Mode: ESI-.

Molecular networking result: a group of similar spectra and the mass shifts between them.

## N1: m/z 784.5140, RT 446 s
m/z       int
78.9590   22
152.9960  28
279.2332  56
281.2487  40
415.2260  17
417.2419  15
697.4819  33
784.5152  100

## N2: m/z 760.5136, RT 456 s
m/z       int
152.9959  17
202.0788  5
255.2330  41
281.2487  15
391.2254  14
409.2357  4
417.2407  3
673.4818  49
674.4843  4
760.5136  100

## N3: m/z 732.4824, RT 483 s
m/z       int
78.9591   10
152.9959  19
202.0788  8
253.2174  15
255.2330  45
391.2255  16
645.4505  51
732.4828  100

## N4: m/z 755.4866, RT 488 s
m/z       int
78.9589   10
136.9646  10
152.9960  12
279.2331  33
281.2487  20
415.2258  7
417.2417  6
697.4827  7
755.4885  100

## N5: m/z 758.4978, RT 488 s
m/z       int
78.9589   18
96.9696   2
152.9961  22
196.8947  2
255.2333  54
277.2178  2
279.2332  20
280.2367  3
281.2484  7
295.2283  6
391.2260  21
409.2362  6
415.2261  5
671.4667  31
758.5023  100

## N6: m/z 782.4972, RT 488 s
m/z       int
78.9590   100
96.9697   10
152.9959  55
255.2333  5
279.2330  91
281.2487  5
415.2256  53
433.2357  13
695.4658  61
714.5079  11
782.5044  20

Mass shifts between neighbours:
N1 = N5 +C2H2 (26.0161)
N5 = N3 +C2H2 (26.0155)
N6 = N5 +C2 (23.9994)
N1 = N4 +CH3N (29.0273)
N2 = N3 +C2H4 (28.0313)

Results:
N5: Lipid: PS 16:0_18:2 (C40H74NO10P, [M-H]-). Double-bond positions are not determined.
N1: Lipid: PS 18:1_18:2 (C42H76NO10P, [M-H]-).
N3: Head-group and chain ions give phosphatidylserine: PS 16:0_16:1, C38H72NO10P, [M-H]-. Double-bond positions are not determined.
N6: PS 18:2_18:2, C42H74NO10P, [M-H]-; phosphatidylserine by its class-specific fragments.
N4: Composition C41H72O10P-; not identified further. Class: Glycerophospholipids.
N2: Head-group and chain ions give phosphatidylserine: PS 16:0_18:1, C40H76NO10P, [M-H]-. Chain lengths come from the fragments; sn-positions and double-bond positions are open.
